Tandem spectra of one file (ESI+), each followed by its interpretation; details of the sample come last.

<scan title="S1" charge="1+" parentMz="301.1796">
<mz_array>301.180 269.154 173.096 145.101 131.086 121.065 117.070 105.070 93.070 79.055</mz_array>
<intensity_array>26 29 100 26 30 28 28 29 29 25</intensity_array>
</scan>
The ion is C19H25O3+. Retention time: 8.9 min.
Assigned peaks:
  301.180 = C19H25O3+ precursor
  269.154 = C18H21O2+ (loss of CH4O)
  173.096 = C12H13O+
  145.101 = C11H13+
  131.086 = C10H11+
  121.065 = C8H9O+
  117.070 = C9H9+
  105.070 = C8H9+
  93.070 = C7H9+
  79.055 = C6H7+

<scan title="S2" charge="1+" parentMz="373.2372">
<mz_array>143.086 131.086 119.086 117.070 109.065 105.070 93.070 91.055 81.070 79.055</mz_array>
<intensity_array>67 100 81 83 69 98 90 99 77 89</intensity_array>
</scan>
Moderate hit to Prorenoate, C12=CC(=O)CCC1(C)C1CCC3(C)C(CCC3(O)CCC(=O)O)C1C1CC21; C23H32O4 as [M+H]+. The formula is firmer than the structure. Belongs to Lipids and lipid-like molecules / Steroids and steroid derivatives. Retention time: 9.2 min.
Assigned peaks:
  143.086 = C11H11+
  131.086 = C10H11+
  119.086 = C9H11+
  117.070 = C9H9+
  109.065 = C7H9O+
  105.070 = C8H9+
  93.070 = C7H9+
  91.055 = C7H7+
  81.070 = C6H9+
  79.055 = C6H7+

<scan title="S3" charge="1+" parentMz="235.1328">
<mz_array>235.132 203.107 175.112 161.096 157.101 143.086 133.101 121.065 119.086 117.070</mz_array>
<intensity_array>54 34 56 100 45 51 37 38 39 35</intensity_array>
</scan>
The ion is C14H19O3+. Retention time: 9.0 min.
Assigned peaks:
  235.132 = C14H19O3+ precursor
  203.107 = C13H15O2+ (loss of CH4O)
  175.112 = C12H15O+ (loss of C2H4O2)
  161.096 = C11H13O+ (loss of C3H6O2)
  157.101 = C12H13+ (loss of C2H6O3)
  143.086 = C11H11+ (loss of C3H8O3)
  133.101 = C10H13+
  121.065 = C8H9O+
  119.086 = C9H11+
  117.070 = C9H9+

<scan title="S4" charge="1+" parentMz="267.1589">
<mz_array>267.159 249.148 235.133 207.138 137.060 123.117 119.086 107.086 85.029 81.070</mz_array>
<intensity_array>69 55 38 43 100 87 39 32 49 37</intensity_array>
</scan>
The ion is C15H23O4+. Retention time: 9.1 min.
Assigned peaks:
  267.159 = C15H23O4+ precursor
  249.148 = C15H21O3+ (loss of H2O)
  235.133 = C14H19O3+ (loss of CH4O)
  207.138 = C13H19O2+ (loss of C2H4O2)
  137.060 = C8H9O2+
  123.117 = C9H15+
  119.086 = C9H11+
  107.086 = C8H11+
  85.029 = C4H5O2+
  81.070 = C6H9+

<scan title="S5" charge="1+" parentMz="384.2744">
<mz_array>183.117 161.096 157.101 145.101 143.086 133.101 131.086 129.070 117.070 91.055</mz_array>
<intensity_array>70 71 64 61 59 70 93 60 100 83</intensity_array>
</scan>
The ion is C21H38NO5+. Retention time: 8.9 min.
Assigned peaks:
  183.117 = C14H15+
  161.096 = C11H13O+
  157.101 = C12H13+
  145.101 = C11H13+
  143.086 = C11H11+
  133.101 = C10H13+
  131.086 = C10H11+
  129.070 = C10H9+
  117.070 = C9H9+
  91.055 = C7H7+

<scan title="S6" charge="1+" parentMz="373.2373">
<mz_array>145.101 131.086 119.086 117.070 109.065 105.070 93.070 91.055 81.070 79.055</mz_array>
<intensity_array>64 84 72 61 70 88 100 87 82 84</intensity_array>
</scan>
Likely formula C23H32O4 ([M+H]+, ion C23H33O4+). Retention time: 8.9 min.
Assigned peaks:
  145.101 = C11H13+
  131.086 = C10H11+
  119.086 = C9H11+
  117.070 = C9H9+
  109.065 = C7H9O+
  105.070 = C8H9+
  93.070 = C7H9+
  91.055 = C7H7+
  81.070 = C6H9+
  79.055 = C6H7+
Structure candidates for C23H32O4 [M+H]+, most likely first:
  Prorenoate, CC12CCC(=O)C=C1C1CC1C1C2CCC2(C)C1CCC2(O)CCC(=O)O, p=0.16
  CCC=CCC(O)C=CC=CCC=CC=CC(C=O)CC=CCCOC=O, p=0.06
  none of these, p=0.78

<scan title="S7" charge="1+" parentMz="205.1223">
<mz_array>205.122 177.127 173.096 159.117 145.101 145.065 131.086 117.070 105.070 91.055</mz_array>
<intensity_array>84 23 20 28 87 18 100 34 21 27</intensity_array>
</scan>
The ion is C13H17O2+. Retention time: 9.1 min.
Assigned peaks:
  205.122 = C13H17O2+ precursor
  177.127 = C12H17O+ (loss of CO)
  173.096 = C12H13O+ (loss of CH4O)
  159.117 = C12H15+ (loss of CH2O2)
  145.101 = C11H13+ (loss of C2H4O2)
  145.065 = C10H9O+ (loss of C3H8O)
  131.086 = C10H11+ (loss of C3H6O2)
  117.070 = C9H9+ (loss of C4H8O2)
  105.070 = C8H9+
  91.055 = C7H7+

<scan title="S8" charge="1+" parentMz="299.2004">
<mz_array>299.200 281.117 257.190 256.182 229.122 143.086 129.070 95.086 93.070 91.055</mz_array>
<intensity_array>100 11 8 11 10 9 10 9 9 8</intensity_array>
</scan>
The ion is C20H27O2+. Retention time: 8.9 min.
Assigned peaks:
  299.200 = C20H27O2+ precursor
  257.190 = C18H25O+ (loss of C2H2O)
  256.182 = C18H24O+•
  229.122 = C15H17O2+ (loss of C5H10)
  143.086 = C11H11+
  129.070 = C10H9+
  95.086 = C7H11+
  93.070 = C7H9+
  91.055 = C7H7+

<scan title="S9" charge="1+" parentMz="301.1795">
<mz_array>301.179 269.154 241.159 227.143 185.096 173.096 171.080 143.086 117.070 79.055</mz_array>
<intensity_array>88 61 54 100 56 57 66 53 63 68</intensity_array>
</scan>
The ion is C19H25O3+. Retention time: 9.1 min.
Assigned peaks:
  301.179 = C19H25O3+ precursor
  269.154 = C18H21O2+ (loss of CH4O)
  241.159 = C17H21O+ (loss of C2H4O2)
  227.143 = C16H19O+ (loss of C3H6O2)
  185.096 = C13H13O+
  173.096 = C12H13O+
  171.080 = C12H11O+
  143.086 = C11H11+
  117.070 = C9H9+
  79.055 = C6H7+

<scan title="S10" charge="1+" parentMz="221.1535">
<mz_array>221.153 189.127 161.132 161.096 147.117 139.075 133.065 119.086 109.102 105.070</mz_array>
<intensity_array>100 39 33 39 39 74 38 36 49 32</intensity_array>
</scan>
The ion is C14H21O2+. Retention time: 9.2 min.
Assigned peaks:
  221.153 = C14H21O2+ precursor
  189.127 = C13H17O+ (loss of CH4O)
  161.132 = C12H17+ (loss of C2H4O2)
  161.096 = C11H13O+ (loss of C3H8O)
  147.117 = C11H15+ (loss of C3H6O2)
  139.075 = C8H11O2+ (loss of C6H10)
  133.065 = C9H9O+ (loss of C5H12O)
  119.086 = C9H11+
  109.102 = C8H13+
  105.070 = C8H9+

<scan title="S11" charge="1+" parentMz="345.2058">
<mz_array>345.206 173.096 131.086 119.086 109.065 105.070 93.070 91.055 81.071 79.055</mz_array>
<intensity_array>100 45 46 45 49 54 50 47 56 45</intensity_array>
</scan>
The ion is C21H29O4+. Retention time: 8.8 min.
Assigned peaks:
  345.206 = C21H29O4+ precursor
  173.096 = C12H13O+
  131.086 = C10H11+
  119.086 = C9H11+
  109.065 = C7H9O+
  105.070 = C8H9+
  93.070 = C7H9+
  91.055 = C7H7+
  81.071 = C6H9+
  79.055 = C6H7+

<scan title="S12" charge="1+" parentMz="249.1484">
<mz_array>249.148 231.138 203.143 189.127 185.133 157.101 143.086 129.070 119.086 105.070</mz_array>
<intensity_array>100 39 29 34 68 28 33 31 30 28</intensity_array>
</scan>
The ion is C15H21O3+. Retention time: 8.9 min.
Assigned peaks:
  249.148 = C15H21O3+ precursor
  231.138 = C15H19O2+ (loss of H2O)
  203.143 = C14H19O+ (loss of CH2O2)
  189.127 = C13H17O+ (loss of C2H4O2)
  185.133 = C14H17+ (loss of CH2O2 + H2O)
  157.101 = C12H13+ (loss of C3H8O3)
  143.086 = C11H11+
  129.070 = C10H9+
  119.086 = C9H11+
  105.070 = C8H9+

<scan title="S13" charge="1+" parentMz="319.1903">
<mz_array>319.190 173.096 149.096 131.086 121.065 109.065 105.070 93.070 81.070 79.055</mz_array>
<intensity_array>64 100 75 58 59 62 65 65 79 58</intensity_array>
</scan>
The ion is C19H27O4+. Retention time: 9.0 min.
Assigned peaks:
  319.190 = C19H27O4+ precursor
  173.096 = C12H13O+
  149.096 = C10H13O+
  131.086 = C10H11+
  121.065 = C8H9O+
  109.065 = C7H9O+
  105.070 = C8H9+
  93.070 = C7H9+
  81.070 = C6H9+
  79.055 = C6H7+

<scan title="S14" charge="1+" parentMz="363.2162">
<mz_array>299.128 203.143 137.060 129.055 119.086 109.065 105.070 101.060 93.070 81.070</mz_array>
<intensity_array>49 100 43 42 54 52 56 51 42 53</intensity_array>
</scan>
Likely formula C21H30O5 ([M+H]+, ion C21H31O5+). Retention time: 9.1 min.
Assigned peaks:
  203.143 = C14H19O+
  137.060 = C8H9O2+
  129.055 = C6H9O3+
  119.086 = C9H11+
  109.065 = C7H9O+
  105.070 = C8H9+
  101.060 = C5H9O2+
  93.070 = C7H9+
  81.070 = C6H9+

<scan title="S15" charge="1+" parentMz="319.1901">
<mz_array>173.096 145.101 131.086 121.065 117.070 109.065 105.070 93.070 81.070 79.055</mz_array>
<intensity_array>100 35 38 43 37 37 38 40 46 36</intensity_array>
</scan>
The ion is C19H27O4+. Retention time: 8.9 min.
Assigned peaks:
  173.096 = C12H13O+
  145.101 = C11H13+
  131.086 = C10H11+
  121.065 = C8H9O+
  117.070 = C9H9+
  109.065 = C7H9O+
  105.070 = C8H9+
  93.070 = C7H9+
  81.070 = C6H9+
  79.055 = C6H7+

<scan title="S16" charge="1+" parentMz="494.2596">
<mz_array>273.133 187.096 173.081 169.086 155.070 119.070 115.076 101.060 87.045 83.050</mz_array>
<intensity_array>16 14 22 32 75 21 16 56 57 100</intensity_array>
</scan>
Likely formula C22H36O11 ([M+NH4]+, ion C22H40NO11+). Likely class: Carboxylic acids and derivatives. Retention time: 9.0 min.
Assigned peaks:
  273.133 = C13H21O6+
  187.096 = C9H15O4+
  173.081 = C8H13O4+
  169.086 = C9H13O3+
  155.070 = C8H11O3+
  119.070 = C5H11O3+
  115.076 = C6H11O2+
  101.060 = C5H9O2+
  87.045 = C4H7O2+
  83.050 = C5H7O+

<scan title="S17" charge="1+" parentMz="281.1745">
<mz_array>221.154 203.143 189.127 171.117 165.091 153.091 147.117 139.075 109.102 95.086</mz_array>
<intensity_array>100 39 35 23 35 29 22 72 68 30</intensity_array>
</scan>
Likely formula C16H24O4 ([M+H]+, ion C16H25O4+). Retention time: 9.0 min.
Assigned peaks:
  221.154 = C14H21O2+ (loss of C2H4O2)
  203.143 = C14H19O+ (loss of C2H6O3)
  189.127 = C13H17O+ (loss of C3H8O3)
  171.117 = C13H15+
  165.091 = C10H13O2+
  153.091 = C9H13O2+
  147.117 = C11H15+
  139.075 = C8H11O2+
  109.102 = C8H13+
  95.086 = C7H11+

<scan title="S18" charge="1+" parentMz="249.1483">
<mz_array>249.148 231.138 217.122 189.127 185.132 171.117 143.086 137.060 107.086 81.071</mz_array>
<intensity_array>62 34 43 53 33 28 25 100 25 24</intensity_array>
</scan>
The ion is C15H21O3+. Retention time: 9.1 min.
Assigned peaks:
  249.148 = C15H21O3+ precursor
  231.138 = C15H19O2+ (loss of H2O)
  217.122 = C14H17O2+ (loss of CH4O)
  189.127 = C13H17O+ (loss of C2H4O2)
  185.132 = C14H17+ (loss of CH2O2 + H2O)
  171.117 = C13H15+ (loss of C2H6O3)
  143.086 = C11H11+
  137.060 = C8H9O2+
  107.086 = C8H11+
  81.071 = C6H9+

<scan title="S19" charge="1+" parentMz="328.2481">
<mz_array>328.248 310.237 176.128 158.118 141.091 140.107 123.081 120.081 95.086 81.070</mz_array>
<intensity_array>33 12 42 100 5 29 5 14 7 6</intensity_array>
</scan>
Level 3: C18H33NO4 | [M+H]+ | CC(C)CC1NC(=O)CCCCCCCC(C)OC(=O)CC1O or isomer. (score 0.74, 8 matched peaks). Retention time: 8.9 min.
Assigned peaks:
  328.248 = C18H34NO4+ precursor
  176.128 = C8H18NO3+
  158.118 = C8H16NO2+
  140.107 = C8H14NO+
  123.081 = C8H11O+

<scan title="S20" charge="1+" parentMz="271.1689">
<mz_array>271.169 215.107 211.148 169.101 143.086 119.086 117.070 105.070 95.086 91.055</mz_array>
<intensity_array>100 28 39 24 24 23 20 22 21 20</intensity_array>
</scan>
The ion is C18H23O2+. Retention time: 9.0 min.
Assigned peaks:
  271.169 = C18H23O2+ precursor
  215.107 = C14H15O2+ (loss of C4H8)
  211.148 = C16H19+ (loss of C2H4O2)
  169.101 = C13H13+
  143.086 = C11H11+
  119.086 = C9H11+
  117.070 = C9H9+
  105.070 = C8H9+
  95.086 = C7H11+
  91.055 = C7H7+

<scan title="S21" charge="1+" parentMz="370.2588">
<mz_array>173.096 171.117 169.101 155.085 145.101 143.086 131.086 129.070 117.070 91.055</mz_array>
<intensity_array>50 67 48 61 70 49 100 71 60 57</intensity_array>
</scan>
Level 3: related to the [M+NH4]+ ion of 2(3H)-Furanone, 5-[4-[1-(acetyloxy)-4-oxo-5-[(2Z)-2-penten-1-yl]-2-cyclopenten-1-yl]butyl]dihydro-, CCC=CCC1C(=O)C=CC1(CCCCC1CCC(=O)O1)OC(C)=O, with +H4 (+4.0313 Da). Ion C20H36NO5+, neutral C20H32O5. The scaffold is a hypothesis. Retention time: 8.9 min.
Assigned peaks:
  173.096 = C12H13O+
  169.101 = C13H13+
  155.085 = C12H11+
  145.101 = C11H13+
  143.086 = C11H11+
  131.086 = C10H11+
  129.070 = C10H9+
  117.070 = C9H9+
  91.055 = C7H7+

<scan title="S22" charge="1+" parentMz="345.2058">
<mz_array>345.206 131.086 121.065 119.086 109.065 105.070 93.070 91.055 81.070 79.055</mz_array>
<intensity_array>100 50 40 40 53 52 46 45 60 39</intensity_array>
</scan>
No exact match. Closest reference: Gestoden, C#CC1(O)C=CC2C3CC=C4CC(=O)CCC4C3CCC21CC ([M+H]+ 311.2006), shifted by +34.0055 (+H2O2). Ion C21H29O4+, neutral C21H28O4. The formula is firmer than the structure. Retention time: 9.0 min.
Assigned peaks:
  345.206 = C21H29O4+ precursor
  131.086 = C10H11+
  121.065 = C8H9O+
  119.086 = C9H11+
  109.065 = C7H9O+
  105.070 = C8H9+
  93.070 = C7H9+
  91.055 = C7H7+
  81.070 = C6H9+
  79.055 = C6H7+

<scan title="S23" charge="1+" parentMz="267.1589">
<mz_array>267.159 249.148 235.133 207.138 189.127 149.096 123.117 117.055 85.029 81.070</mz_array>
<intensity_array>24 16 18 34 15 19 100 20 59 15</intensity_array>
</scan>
The ion is C15H23O4+. Retention time: 8.9 min.
Assigned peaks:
  267.159 = C15H23O4+ precursor
  249.148 = C15H21O3+ (loss of H2O)
  235.133 = C14H19O3+ (loss of CH4O)
  207.138 = C13H19O2+ (loss of C2H4O2)
  189.127 = C13H17O+ (loss of C2H6O3)
  149.096 = C10H13O+
  123.117 = C9H15+
  117.055 = C5H9O3+
  85.029 = C4H5O2+
  81.070 = C6H9+

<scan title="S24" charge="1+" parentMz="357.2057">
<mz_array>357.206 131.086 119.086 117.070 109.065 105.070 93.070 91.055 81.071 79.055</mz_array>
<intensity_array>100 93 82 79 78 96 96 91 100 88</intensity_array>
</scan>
The ion is C22H29O4+. Retention time: 9.0 min.
Assigned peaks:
  357.206 = C22H29O4+ precursor
  131.086 = C10H11+
  119.086 = C9H11+
  117.070 = C9H9+
  109.065 = C7H9O+
  105.070 = C8H9+
  93.070 = C7H9+
  91.055 = C7H7+
  81.071 = C6H9+
  79.055 = C6H7+

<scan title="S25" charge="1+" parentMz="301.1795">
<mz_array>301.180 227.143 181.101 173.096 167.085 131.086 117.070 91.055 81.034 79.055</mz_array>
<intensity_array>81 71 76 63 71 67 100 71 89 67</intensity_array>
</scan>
The ion is C19H25O3+. Retention time: 9.2 min.
Assigned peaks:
  301.180 = C19H25O3+ precursor
  227.143 = C16H19O+ (loss of C3H6O2)
  181.101 = C14H13+
  173.096 = C12H13O+
  167.085 = C13H11+
  131.086 = C10H11+
  117.070 = C9H9+
  91.055 = C7H7+
  81.034 = C5H5O+
  79.055 = C6H7+

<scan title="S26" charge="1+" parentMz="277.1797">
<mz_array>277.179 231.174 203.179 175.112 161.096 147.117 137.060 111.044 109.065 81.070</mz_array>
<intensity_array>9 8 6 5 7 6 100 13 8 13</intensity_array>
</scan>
The ion is C17H25O3+. Retention time: 8.8 min.
Assigned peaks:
  277.179 = C17H25O3+ precursor
  231.174 = C16H23O+ (loss of CH2O2)
  203.179 = C15H23+ (loss of C2H2O3)
  175.112 = C12H15O+
  161.096 = C11H13O+
  147.117 = C11H15+
  137.060 = C8H9O2+
  111.044 = C6H7O2+
  109.065 = C7H9O+
  81.070 = C6H9+

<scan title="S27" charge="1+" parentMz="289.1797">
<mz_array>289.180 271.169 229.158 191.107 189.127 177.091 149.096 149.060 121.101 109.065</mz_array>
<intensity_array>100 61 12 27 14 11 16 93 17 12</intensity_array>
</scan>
The ion is C18H25O3+. Retention time: 8.9 min.
Assigned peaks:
  289.180 = C18H25O3+ precursor
  271.169 = C18H23O2+ (loss of H2O)
  229.158 = C16H21O+ (loss of C2H4O2)
  191.107 = C12H15O2+ (loss of C6H10O)
  189.127 = C13H17O+
  177.091 = C11H13O2+
  149.096 = C10H13O+
  149.060 = C9H9O2+
  121.101 = C9H13+
  109.065 = C7H9O+

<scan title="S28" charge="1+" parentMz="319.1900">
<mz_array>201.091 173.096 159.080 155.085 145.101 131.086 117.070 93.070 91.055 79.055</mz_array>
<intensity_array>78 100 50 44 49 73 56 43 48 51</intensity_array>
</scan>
Likely formula C19H26O4 ([M+H]+, ion C19H27O4+). Retention time: 9.2 min.
Assigned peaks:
  201.091 = C13H13O2+
  173.096 = C12H13O+
  159.080 = C11H11O+
  155.085 = C12H11+
  145.101 = C11H13+
  131.086 = C10H11+
  117.070 = C9H9+
  93.070 = C7H9+
  91.055 = C7H7+
  79.055 = C6H7+

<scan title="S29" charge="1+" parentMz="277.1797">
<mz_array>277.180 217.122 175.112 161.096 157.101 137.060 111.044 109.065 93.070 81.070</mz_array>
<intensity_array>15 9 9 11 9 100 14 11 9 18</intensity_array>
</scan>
The ion is C17H25O3+. Retention time: 8.9 min.
Assigned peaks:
  277.180 = C17H25O3+ precursor
  217.122 = C14H17O2+ (loss of C3H8O)
  175.112 = C12H15O+
  161.096 = C11H13O+
  157.101 = C12H13+
  137.060 = C8H9O2+
  111.044 = C6H7O2+
  109.065 = C7H9O+
  93.070 = C7H9+
  81.070 = C6H9+

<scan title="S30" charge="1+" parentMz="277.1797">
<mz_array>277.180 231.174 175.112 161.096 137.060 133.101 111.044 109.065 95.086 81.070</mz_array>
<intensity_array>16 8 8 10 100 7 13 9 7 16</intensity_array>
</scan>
The ion is C17H25O3+. Retention time: 9.0 min.
Assigned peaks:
  277.180 = C17H25O3+ precursor
  231.174 = C16H23O+ (loss of CH2O2)
  175.112 = C12H15O+
  161.096 = C11H13O+
  137.060 = C8H9O2+
  133.101 = C10H13+
  111.044 = C6H7O2+
  109.065 = C7H9O+
  95.086 = C7H11+
  81.070 = C6H9+

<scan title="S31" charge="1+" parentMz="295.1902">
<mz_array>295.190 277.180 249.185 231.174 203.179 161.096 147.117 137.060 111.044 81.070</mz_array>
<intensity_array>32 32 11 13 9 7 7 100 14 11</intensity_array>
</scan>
Likely formula C17H26O4 ([M+H]+, ion C17H27O4+). Retention time: 8.8 min.
Assigned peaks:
  295.190 = C17H27O4+ precursor
  277.180 = C17H25O3+ (loss of H2O)
  249.185 = C16H25O2+ (loss of CH2O2)
  231.174 = C16H23O+ (loss of CH2O2 + H2O)
  203.179 = C15H23+ (loss of C2H4O4)
  161.096 = C11H13O+
  147.117 = C11H15+
  137.060 = C8H9O2+
  111.044 = C6H7O2+
  81.070 = C6H9+

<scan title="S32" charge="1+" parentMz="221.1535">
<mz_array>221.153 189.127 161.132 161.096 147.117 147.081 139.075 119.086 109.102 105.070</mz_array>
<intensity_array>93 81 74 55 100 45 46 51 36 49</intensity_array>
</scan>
The ion is C14H21O2+. Retention time: 8.9 min.
Assigned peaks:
  221.153 = C14H21O2+ precursor
  189.127 = C13H17O+ (loss of CH4O)
  161.132 = C12H17+ (loss of C2H4O2)
  161.096 = C11H13O+ (loss of C3H8O)
  147.117 = C11H15+ (loss of C3H6O2)
  147.081 = C10H11O+ (loss of C4H10O)
  139.075 = C8H11O2+ (loss of C6H10)
  119.086 = C9H11+
  109.102 = C8H13+
  105.070 = C8H9+

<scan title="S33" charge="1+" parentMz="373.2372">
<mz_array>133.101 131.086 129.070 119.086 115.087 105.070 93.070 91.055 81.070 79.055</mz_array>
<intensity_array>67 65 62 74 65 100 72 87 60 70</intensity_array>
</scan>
Likely formula C23H32O4 ([M+H]+, ion C23H33O4+). Retention time: 8.9 min.
Assigned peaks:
  133.101 = C10H13+
  131.086 = C10H11+
  129.070 = C10H9+
  119.086 = C9H11+
  105.070 = C8H9+
  93.070 = C7H9+
  91.055 = C7H7+
  81.070 = C6H9+
  79.055 = C6H7+
Structure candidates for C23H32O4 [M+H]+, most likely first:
  Prorenoate, CC12CCC(=O)C=C1C1CC1C1C2CCC2(C)C1CCC2(O)CCC(=O)O, p=0.16
  CCC=CCC(O)C=CC=CCC=CC=CC(C=O)CC=CCCOC=O, p=0.06
  none of these, p=0.78

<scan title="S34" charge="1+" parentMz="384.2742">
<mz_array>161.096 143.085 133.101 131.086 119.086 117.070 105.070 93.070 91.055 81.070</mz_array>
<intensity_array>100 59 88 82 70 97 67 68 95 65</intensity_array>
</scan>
The ion is C21H38NO5+. Retention time: 9.0 min.
Assigned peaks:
  161.096 = C11H13O+
  143.085 = C11H11+
  133.101 = C10H13+
  131.086 = C10H11+
  119.086 = C9H11+
  117.070 = C9H9+
  105.070 = C8H9+
  93.070 = C7H9+
  91.055 = C7H7+
  81.070 = C6H9+

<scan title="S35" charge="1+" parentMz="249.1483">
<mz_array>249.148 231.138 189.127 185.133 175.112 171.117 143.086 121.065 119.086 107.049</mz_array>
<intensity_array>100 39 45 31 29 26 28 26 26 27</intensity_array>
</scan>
The ion is C15H21O3+. Retention time: 9.0 min.
Assigned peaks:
  249.148 = C15H21O3+ precursor
  231.138 = C15H19O2+ (loss of H2O)
  189.127 = C13H17O+ (loss of C2H4O2)
  185.133 = C14H17+ (loss of CH2O2 + H2O)
  175.112 = C12H15O+ (loss of C3H6O2)
  171.117 = C13H15+ (loss of C2H6O3)
  143.086 = C11H11+
  121.065 = C8H9O+
  119.086 = C9H11+
  107.049 = C7H7O+

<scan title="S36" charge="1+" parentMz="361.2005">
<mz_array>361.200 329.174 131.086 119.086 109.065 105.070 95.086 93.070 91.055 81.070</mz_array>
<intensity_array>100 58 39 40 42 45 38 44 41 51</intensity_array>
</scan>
The ion is C21H29O5+. Retention time: 8.9 min.
Assigned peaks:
  361.200 = C21H29O5+ precursor
  329.174 = C20H25O4+ (loss of CH4O)
  131.086 = C10H11+
  119.086 = C9H11+
  109.065 = C7H9O+
  105.070 = C8H9+
  95.086 = C7H11+
  93.070 = C7H9+
  91.055 = C7H7+
  81.070 = C6H9+

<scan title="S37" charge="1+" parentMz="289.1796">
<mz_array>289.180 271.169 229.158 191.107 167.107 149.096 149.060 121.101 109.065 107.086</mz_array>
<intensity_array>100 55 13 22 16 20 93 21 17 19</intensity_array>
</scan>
The ion is C18H25O3+. Retention time: 9.0 min.
Assigned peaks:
  289.180 = C18H25O3+ precursor
  271.169 = C18H23O2+ (loss of H2O)
  229.158 = C16H21O+ (loss of C2H4O2)
  191.107 = C12H15O2+ (loss of C6H10O)
  167.107 = C10H15O2+
  149.096 = C10H13O+
  149.060 = C9H9O2+
  121.101 = C9H13+
  109.065 = C7H9O+
  107.086 = C8H11+

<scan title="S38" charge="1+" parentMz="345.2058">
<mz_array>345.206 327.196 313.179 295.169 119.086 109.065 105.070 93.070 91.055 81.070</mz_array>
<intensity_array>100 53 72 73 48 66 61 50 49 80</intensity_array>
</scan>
The ion is C21H29O4+. Retention time: 9.1 min.
Assigned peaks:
  345.206 = C21H29O4+ precursor
  327.196 = C21H27O3+ (loss of H2O)
  295.169 = C20H23O2+ (loss of CH6O2)
  119.086 = C9H11+
  109.065 = C7H9O+
  105.070 = C8H9+
  93.070 = C7H9+
  91.055 = C7H7+
  81.070 = C6H9+

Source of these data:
Source given for the study: environmental samples
Acquired on: Q Exactive
Method: positive mode
Material: seawater dissolved organic matter
Extract: PPL solid-phase extraction
Project: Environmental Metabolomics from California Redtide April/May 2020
